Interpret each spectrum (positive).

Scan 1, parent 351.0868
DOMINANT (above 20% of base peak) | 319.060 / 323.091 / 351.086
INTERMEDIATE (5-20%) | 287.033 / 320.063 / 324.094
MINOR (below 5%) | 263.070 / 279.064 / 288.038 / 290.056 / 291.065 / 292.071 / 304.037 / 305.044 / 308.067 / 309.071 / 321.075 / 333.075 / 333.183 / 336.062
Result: Composition C20H15O6+; not identified further. (p = 0.99). It comes off at 5.4 min.
Fragment ions: 351.086 C20H15O6+ (precursor) | 323.091 C19H15O5+ | 319.060 C19H11O5+ | 291.065 C18H11O4+

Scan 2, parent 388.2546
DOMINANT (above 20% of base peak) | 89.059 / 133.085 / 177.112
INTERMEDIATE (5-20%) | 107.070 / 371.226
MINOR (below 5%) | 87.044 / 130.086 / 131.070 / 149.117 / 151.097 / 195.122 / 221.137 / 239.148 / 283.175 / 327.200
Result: Octaethylene glycol, OCCOCCOCCOCCOCCOCCOCCOCCO; C16H34O9, [M+NH4]+. No standard was run. Class: Organooxygen compounds. (p = 0.90). It comes off at 3.2 min.
Fragment ions: 371.226 C16H35O9+ | 177.112 C8H17O4+ (piece *CCOCCOCCOCCO) | 133.085 C6H13O3+ (piece *CCOCCOCCO) | 107.070 C4H11O3+ (piece *OCCOCCO) | 89.059 C4H9O2+ (piece *CCOCCO)
Structure candidates for C16H34O9 [M+NH4]+, most likely first: Octaethylene glycol, OCCOCCOCCOCCOCCOCCOCCOCCO: 0.90 | something else: 0.10

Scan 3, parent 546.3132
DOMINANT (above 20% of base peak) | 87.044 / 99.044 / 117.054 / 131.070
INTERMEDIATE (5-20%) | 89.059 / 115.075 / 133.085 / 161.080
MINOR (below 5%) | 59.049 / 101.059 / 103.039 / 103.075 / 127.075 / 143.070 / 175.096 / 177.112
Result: C23H48NO13+; most likely C23H44O13 as [M+NH4]+. No structure assigned. Class: Carboxylic acids and derivatives. (p = 0.99). It comes off at 5.4 min.
Fragment ions: 161.080 C7H13O4+ | 133.085 C6H13O3+ | 131.070 C6H11O3+ | 117.054 C5H9O3+ | 115.075 C6H11O2+ | 99.044 C5H7O2+ | 89.059 C4H9O2+ | 87.044 C4H7O2+ | 59.049 C3H7O+
Structure candidates for C23H44O13 [M+NH4]+, most likely first: COC(=O)CCOCCOCCOCCOCCOCCOCCOCCOCCOCCC(=O)O: 0.18 | COC(=O)CCOCCOCCOCCOCCOCCOCCOCCOCCOCC(=O)OC: 0.06 | something else: 0.76

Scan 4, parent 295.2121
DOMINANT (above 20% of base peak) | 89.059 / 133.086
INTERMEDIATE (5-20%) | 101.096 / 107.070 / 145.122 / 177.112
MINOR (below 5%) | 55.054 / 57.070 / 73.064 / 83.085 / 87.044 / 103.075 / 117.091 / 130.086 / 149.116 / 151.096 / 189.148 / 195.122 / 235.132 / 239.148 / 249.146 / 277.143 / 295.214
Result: Composition C14H31O6+; not identified further. Class: Organooxygen compounds. (p = 1.00). It comes off at 5.3 min.
Fragment ions: 239.148 C10H23O6+ | 177.112 C8H17O4+ | 145.122 C8H17O2+ | 133.086 C6H13O3+ | 107.070 C4H11O3+ | 101.096 C6H13O+ | 89.059 C4H9O2+ | 83.085 C6H11+

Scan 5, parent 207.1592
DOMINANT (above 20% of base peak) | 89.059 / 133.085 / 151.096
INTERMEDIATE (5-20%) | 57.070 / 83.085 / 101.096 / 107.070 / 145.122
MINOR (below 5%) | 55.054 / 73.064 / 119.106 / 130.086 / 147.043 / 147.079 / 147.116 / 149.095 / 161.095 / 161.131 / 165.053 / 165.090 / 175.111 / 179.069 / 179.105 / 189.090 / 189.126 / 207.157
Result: Triethylene glycol monobutyl ether, CCCCOCCOCCOCCO; C10H22O4, [M+H]+. No standard was run. Class: Organooxygen compounds. (p = 0.97). It comes off at 4.8 min.
Fragment ions: 207.157 C10H23O4+ (precursor) | 151.096 C6H15O4+ (piece *OCCOCCOCCO) | 145.122 C8H17O2+ (piece *CCOCCOCCCC) | 133.085 C6H13O3+ (piece *CCOCCOCCO) | 107.070 C4H11O3+ (piece *OCCOCCO) | 101.096 C6H13O+ (piece *CCOCCCC) | 89.059 C4H9O2+ (piece *CCOCCO) | 83.085 C6H11+ | 57.070 C4H9+ (piece *CCCC) | 55.054 C4H7+
Structure candidates for C10H22O4 [M+H]+, most likely first: Triethylene glycol monobutyl ether, CCCCOCCOCCOCCO: 0.97 | something else: 0.03

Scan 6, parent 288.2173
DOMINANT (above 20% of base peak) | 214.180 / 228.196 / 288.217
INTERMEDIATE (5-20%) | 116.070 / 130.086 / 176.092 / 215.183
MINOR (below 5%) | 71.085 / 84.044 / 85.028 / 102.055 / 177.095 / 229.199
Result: Composition C15H30NO4+; not identified further. (p = 1.00). It comes off at 5.1 min.
Fragment ions: 288.217 C15H30NO4+ (precursor) | 228.196 C13H26NO2+ | 214.180 C12H24NO2+ | 176.092 C7H14NO4+ | 130.086 C6H12NO2+ | 116.070 C5H10NO2+ | 102.055 C4H8NO2+

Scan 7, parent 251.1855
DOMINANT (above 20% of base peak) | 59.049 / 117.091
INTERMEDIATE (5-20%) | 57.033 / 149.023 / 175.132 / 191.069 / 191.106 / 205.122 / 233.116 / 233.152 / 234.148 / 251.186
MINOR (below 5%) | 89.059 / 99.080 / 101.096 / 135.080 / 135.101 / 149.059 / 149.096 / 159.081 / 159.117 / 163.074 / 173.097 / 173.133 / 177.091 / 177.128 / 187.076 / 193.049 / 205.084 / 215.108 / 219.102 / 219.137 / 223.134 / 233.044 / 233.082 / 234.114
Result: C12H27O5+; most likely C12H26O5 as [M+H]+. No structure assigned. Class: Organooxygen compounds. (p = 0.93). It comes off at 4.1 min.
Fragment ions: 251.186 C12H27O5+ (precursor) | 175.132 C9H19O3+ | 117.091 C6H13O2+ | 59.049 C3H7O+ | 57.033 C3H5O+
Structure candidates for C12H26O5 [M+H]+, most likely first: Tetrapropylene glycol, CC(O)COC(C)COC(C)COC(C)CO: 0.54 | CC(O)COCC(C)OC(C)COCC(C)O: 0.07 | 1-[2-[2-(2-hydroxypropoxy)propoxy]propoxy]propan-2-ol, CC(O)COCC(C)OCC(C)OCC(C)O: 0.06 | 3-[3-[3-(3-hydroxypropoxy)propoxy]propoxy]propan-1-ol, OCCCOCCCOCCCOCCCO: 0.04 | something else: 0.29

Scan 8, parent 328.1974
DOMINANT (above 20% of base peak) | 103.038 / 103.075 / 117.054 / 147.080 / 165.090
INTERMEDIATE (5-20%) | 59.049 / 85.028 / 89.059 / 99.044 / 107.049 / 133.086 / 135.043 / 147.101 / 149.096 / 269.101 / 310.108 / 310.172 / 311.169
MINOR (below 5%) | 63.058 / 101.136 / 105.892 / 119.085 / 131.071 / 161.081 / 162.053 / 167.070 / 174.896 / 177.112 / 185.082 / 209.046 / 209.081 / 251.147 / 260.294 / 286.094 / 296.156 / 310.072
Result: C13H30NO8+; most likely C13H26O8 as [M+NH4]+. No structure assigned. (p = 0.93). It comes off at 3.4 min.
Fragment ions: 311.169 C13H27O8+ | 177.112 C8H17O4+ | 165.090 C10H13O2+ | 161.081 C7H13O4+ | 149.096 C10H13O+ | 147.101 C7H15O3+ | 147.080 C10H11O+ | 135.043 C8H7O2+ | 133.086 C6H13O3+ | 117.054 C5H9O3+ | 107.049 C7H7O+ | 103.075 C5H11O2+ | 103.038 C4H7O3+ | 99.044 C5H7O2+ | 89.059 C4H9O2+ | 85.028 C4H5O2+ | 59.049 C3H7O+

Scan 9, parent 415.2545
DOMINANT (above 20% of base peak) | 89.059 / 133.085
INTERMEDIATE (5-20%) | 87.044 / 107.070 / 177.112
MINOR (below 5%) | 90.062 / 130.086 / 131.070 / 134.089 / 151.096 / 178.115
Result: Level 3: C18H38O10 | [M+H]+ | Nonaethylene glycol or isomer | OCCOCCOCCOCCOCCOCCOCCOCCOCCO. It comes off at 3.5 min.
Fragment ions: 177.112 C8H17O4+ | 133.085 C6H13O3+ | 131.070 C6H11O3+ | 107.070 C4H11O3+ | 89.059 C4H9O2+ | 87.044 C4H7O2+

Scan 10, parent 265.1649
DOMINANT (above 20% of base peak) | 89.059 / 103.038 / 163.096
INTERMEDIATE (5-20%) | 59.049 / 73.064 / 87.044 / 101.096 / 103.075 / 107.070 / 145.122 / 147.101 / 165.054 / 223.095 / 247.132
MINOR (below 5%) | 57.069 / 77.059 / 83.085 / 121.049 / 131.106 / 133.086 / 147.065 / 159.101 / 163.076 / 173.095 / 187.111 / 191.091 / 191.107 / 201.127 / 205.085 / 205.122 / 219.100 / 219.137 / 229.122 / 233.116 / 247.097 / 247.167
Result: C12H25O6+; most likely C12H24O6 as [M+H]+. No structure assigned. Class: Carboxylic acids and derivatives. (p = 0.95). It comes off at 5.2 min.
Fragment ions: 163.096 C7H15O4+ | 159.101 C8H15O3+ | 147.101 C7H15O3+ | 145.122 C8H17O2+ | 107.070 C4H11O3+ | 103.075 C5H11O2+ | 103.038 C4H7O3+ | 101.096 C6H13O+ | 89.059 C4H9O2+ | 87.044 C4H7O2+ | 73.064 C4H9O+ | 59.049 C3H7O+

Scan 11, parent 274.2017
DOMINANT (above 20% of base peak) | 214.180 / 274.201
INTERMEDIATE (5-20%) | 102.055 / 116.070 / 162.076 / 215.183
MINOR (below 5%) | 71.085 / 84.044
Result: Composition C14H28NO4+; not identified further. Class: Carboxylic acids and derivatives. (p = 1.00). It comes off at 4.5 min.
Fragment ions: 274.201 C14H28NO4+ (precursor) | 214.180 C12H24NO2+ | 162.076 C6H12NO4+ | 116.070 C5H10NO2+ | 102.055 C4H8NO2+

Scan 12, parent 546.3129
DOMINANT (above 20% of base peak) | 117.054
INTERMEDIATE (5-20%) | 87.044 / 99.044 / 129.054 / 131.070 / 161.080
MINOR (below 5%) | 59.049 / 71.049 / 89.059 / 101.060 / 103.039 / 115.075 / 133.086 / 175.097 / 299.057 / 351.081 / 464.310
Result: C23H48NO13+; most likely C23H44O13 as [M+NH4]+. No structure assigned. Class: Carboxylic acids and derivatives. (p = 0.98). It comes off at 5.4 min.
Fragment ions: 161.080 C7H13O4+ | 131.070 C6H11O3+ | 129.054 C6H9O3+ | 117.054 C5H9O3+ | 99.044 C5H7O2+ | 87.044 C4H7O2+ | 59.049 C3H7O+
Structure candidates for C23H44O13 [M+NH4]+, most likely first: COC(=O)CCOCCOCCOCCOCCOCCOCCOCCOCCOCCC(=O)O: 0.18 | COC(=O)CCOCCOCCOCCOCCOCCOCCOCCOCCOCC(=O)OC: 0.06 | something else: 0.76

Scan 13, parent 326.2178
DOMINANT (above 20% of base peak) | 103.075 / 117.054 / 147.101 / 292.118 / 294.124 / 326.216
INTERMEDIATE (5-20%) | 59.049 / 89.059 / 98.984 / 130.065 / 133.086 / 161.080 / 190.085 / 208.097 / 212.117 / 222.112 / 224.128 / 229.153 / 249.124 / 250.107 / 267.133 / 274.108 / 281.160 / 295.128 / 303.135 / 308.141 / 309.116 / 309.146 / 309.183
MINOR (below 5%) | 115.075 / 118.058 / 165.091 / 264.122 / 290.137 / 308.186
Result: C14H32NO7+; most likely C14H28O7 as [M+NH4]+. No structure assigned. (p = 0.91). It comes off at 3.9 min.
Fragment ions: 326.216 C14H32NO7+ (precursor) | 224.128 C12H18NO3+ | 165.091 C10H13O2+ | 161.080 C7H13O4+ | 147.101 C7H15O3+ | 133.086 C6H13O3+ | 117.054 C5H9O3+ | 115.075 C6H11O2+ | 103.075 C5H11O2+ | 89.059 C4H9O2+ | 59.049 C3H7O+
Structure candidates for C14H28O7 [M+NH4]+, most likely first: CCOC(=O)CCOCCOCCOCCOCCOC: 0.22 | something else: 0.78

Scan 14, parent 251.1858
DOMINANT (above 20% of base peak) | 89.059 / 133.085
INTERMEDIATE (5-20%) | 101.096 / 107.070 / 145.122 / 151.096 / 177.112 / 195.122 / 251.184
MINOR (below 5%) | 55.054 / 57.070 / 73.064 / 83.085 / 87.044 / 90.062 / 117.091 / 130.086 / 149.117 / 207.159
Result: [M+H]+, C12H26O5, CCCCOCCOCCOCCOCCO, Tetraethyleneglycol monobutyl ether [level 2]. It comes off at 5.1 min.
Fragment ions: 251.184 C12H27O5+ (precursor) | 207.159 C10H23O4+ | 195.122 C8H19O5+ (piece *OCCOCCOCCOCCO) | 177.112 C8H17O4+ (piece *CCOCCOCCOCCO) | 151.096 C6H15O4+ (piece *OCCOCCOCCO) | 145.122 C8H17O2+ (piece *CCOCCOCCCC) | 133.085 C6H13O3+ (piece *CCOCCOCCO) | 117.091 C6H13O2+ (piece *OCCOCCCC) | 107.070 C4H11O3+ (piece *OCCOCCO) | 101.096 C6H13O+ (piece *CCOCCCC) | 89.059 C4H9O2+ (piece *CCOCCO) | 87.044 C4H7O2+ | 83.085 C6H11+ | 73.064 C4H9O+ (piece *OCCCC) | 57.070 C4H9+ (piece *CCCC) | 55.054 C4H7+

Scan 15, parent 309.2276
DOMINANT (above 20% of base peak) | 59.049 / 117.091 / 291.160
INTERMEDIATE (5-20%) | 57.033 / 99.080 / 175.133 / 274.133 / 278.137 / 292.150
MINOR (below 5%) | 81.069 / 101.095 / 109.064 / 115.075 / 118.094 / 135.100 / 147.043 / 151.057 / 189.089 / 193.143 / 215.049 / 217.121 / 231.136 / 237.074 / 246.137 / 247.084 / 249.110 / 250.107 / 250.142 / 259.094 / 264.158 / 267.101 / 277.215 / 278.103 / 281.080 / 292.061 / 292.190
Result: C15H33O6+; most likely C15H32O6 as [M+H]+. No structure assigned. (p = 0.95). It comes off at 4.9 min.
Fragment ions: 175.133 C9H19O3+ | 117.091 C6H13O2+ | 109.064 C7H9O+ | 99.080 C6H11O+ | 59.049 C3H7O+ | 57.033 C3H5O+
Structure candidates for C15H32O6 [M+H]+, most likely first: PPG (5), CC(O)COC(C)COC(C)COC(C)COC(C)CO: 0.30 | CC(O)COCC(C)OC(C)COCC(C)OC(C)CO: 0.04 | CC(O)COC(C)COCC(C)OCC(C)OCC(C)O: 0.04 | something else: 0.62

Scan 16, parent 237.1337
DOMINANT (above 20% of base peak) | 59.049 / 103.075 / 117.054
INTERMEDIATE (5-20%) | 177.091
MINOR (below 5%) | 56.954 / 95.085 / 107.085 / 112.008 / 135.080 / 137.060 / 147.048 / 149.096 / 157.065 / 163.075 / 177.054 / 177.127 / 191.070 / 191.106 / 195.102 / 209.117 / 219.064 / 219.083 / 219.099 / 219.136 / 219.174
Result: C10H21O6+; most likely C10H20O6 as [M+H]+. No structure assigned. Class: Carboxylic acids and derivatives. (p = 0.98). It comes off at 3.5 min.
Fragment ions: 117.054 C5H9O3+ | 103.075 C5H11O2+ | 59.049 C3H7O+
Structure candidates for C10H20O6 [M+H]+, most likely first: methyl 2-[2-[2-(2-methoxyethoxy)ethoxy]ethoxy]acetate, COCCOCCOCCOCC(=O)OC: 0.39 | 2-[2-(2-methoxyethoxy)ethoxy]ethyl 2-methoxyacetate, COCCOCCOCCOC(=O)COC: 0.24 | something else: 0.37

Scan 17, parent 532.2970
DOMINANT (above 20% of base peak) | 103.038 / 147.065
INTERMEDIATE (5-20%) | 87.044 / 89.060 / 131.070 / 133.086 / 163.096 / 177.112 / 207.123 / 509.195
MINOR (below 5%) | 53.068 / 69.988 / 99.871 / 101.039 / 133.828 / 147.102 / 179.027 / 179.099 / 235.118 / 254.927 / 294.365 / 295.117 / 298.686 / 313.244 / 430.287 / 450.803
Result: C22H46NO13+; most likely C22H42O13 as [M+NH4]+. No structure assigned. Class: Carboxylic acids and derivatives. (p = 0.94). It comes off at 3.8 min.
Fragment ions: 235.118 C10H19O6+ | 207.123 C9H19O5+ | 177.112 C8H17O4+ | 163.096 C7H15O4+ | 147.065 C6H11O4+ | 133.086 C6H13O3+ | 131.070 C6H11O3+ | 103.038 C4H7O3+ | 89.060 C4H9O2+ | 87.044 C4H7O2+
Structure candidates for C22H42O13 [M+NH4]+, most likely first: COC(=O)CCOCCOCCOCCOCCOCCOCCOCCOCCOCC(=O)O: 0.21 | O=CCOCCOCCOCCOCCOCCOCCOCCOCCOCCOCC(=O)O: 0.18 | COC(=O)COCCOCCOCCOCCOCCOCCOCCOCCOCC(=O)OC: 0.06 | CC(=O)OCCOCCOCCOCCOCCOCCOCCOCCOCCOCC(=O)O: 0.06 | something else: 0.49

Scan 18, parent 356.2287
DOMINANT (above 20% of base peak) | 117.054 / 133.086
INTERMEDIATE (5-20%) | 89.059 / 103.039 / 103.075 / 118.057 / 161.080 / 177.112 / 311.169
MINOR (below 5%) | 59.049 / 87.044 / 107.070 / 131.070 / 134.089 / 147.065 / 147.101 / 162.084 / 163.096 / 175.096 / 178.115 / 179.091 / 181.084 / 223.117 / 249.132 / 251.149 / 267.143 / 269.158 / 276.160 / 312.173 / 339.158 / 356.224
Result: C15H34NO8+; most likely C15H30O8 as [M+NH4]+. No structure assigned. (p = 0.96). It comes off at 3.4 min.
Fragment ions: 356.224 C15H34NO8+ (precursor) | 311.169 C13H27O8+ | 177.112 C8H17O4+ | 161.080 C7H13O4+ | 133.086 C6H13O3+ | 117.054 C5H9O3+ | 103.075 C5H11O2+ | 103.039 C4H7O3+ | 89.059 C4H9O2+
Structure candidates for C15H30O8 [M+NH4]+, most likely first: CCOCCOCCOCCOCCOCCOCC(=O)OC: 0.30 | CCOC(=O)CCOCCOCCOCCOCCOCCO: 0.04 | something else: 0.66

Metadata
Source given for the study: environmental samples
MS platform: LTQ Orbitrap Elite
Sample: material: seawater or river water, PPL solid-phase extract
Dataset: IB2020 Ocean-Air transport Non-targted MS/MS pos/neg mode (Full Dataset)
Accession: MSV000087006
